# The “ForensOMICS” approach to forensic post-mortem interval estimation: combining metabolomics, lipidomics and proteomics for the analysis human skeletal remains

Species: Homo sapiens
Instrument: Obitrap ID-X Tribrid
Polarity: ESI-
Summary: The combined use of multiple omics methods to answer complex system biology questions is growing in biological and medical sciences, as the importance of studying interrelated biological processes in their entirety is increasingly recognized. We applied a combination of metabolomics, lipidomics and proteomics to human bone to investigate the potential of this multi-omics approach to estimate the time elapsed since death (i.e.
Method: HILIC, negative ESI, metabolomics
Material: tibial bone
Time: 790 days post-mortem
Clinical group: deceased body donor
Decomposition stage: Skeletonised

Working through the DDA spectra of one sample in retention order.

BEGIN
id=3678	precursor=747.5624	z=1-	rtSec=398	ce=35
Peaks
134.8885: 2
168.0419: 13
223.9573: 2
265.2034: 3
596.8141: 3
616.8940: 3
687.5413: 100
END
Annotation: Lipid: SM 34:1;O2 (C39H79N2O6P, [M+HCOO]-).

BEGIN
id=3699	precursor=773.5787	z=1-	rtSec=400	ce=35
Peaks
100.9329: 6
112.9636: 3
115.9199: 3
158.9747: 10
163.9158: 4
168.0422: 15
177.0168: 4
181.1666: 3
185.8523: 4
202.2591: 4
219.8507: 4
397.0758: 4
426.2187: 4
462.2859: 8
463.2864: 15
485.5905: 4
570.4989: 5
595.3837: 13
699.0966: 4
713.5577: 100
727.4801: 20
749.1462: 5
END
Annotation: sphingomyelin; SM 36:2;O2; C41H81N2O6P; [M+HCOO]-.

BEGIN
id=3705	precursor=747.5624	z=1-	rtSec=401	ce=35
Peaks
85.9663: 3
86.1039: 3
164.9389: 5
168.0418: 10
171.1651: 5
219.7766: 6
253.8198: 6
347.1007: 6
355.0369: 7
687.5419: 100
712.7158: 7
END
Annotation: sphingomyelin; SM 34:1;O2; C39H79N2O6P; [M+HCOO]-.

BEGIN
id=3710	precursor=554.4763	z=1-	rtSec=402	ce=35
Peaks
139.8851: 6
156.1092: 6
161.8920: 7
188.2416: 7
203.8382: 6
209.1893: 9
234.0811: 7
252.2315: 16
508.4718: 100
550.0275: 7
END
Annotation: Composition C33H64NO5-; not identified further. Confidence 0.91.

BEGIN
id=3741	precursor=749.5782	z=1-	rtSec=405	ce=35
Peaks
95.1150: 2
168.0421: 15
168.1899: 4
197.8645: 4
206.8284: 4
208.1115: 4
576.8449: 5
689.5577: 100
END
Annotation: SM 34:0;O2, C39H81N2O6P, [M+HCOO]-; sphingomyelin by its class-specific fragments.

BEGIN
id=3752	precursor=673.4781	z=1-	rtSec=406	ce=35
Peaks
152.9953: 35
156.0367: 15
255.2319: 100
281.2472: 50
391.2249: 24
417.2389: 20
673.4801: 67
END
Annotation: Head-group and chain ions give phosphatidic acid: PA 16:0_18:1, C37H71O8P, [M-H]-.

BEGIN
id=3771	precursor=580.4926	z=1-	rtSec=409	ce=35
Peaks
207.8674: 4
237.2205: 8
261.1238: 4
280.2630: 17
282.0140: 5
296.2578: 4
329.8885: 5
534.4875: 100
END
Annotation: Composition C35H66NO5-; not identified further. Class: Fatty Acyls. Confidence 1.00.

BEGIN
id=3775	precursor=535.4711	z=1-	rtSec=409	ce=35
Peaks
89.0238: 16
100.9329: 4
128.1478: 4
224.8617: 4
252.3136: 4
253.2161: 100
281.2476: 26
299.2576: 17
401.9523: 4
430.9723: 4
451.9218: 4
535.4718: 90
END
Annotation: Composition C34H63O4-; not identified further. Class: Fatty Acyls. Confidence 0.99.

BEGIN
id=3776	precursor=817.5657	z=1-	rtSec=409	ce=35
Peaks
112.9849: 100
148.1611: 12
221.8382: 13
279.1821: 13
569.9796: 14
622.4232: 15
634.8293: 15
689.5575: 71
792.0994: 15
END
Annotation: Composition C41H83N2NaO10P-; not identified further. Another ion of the same compound would help confirm this. Confidence 0.92.

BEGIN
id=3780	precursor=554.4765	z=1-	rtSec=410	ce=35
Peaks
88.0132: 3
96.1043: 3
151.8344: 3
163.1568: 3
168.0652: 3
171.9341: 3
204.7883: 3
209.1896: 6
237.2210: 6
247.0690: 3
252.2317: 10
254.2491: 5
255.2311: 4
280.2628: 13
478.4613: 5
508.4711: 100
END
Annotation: Composition C33H64NO5-; not identified further. Class: Sphingolipids. Confidence 1.00.

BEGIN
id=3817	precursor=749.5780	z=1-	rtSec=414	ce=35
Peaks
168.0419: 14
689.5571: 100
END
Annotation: Composition C40H82N2O8P-; not identified further. Confidence 0.91.

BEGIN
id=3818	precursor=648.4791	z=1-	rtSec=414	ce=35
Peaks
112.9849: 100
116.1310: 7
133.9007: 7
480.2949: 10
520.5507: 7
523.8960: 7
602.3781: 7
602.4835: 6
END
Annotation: Composition C36H67NNaO7-; not identified further. Another ion of the same compound would help confirm this. Confidence 0.96.
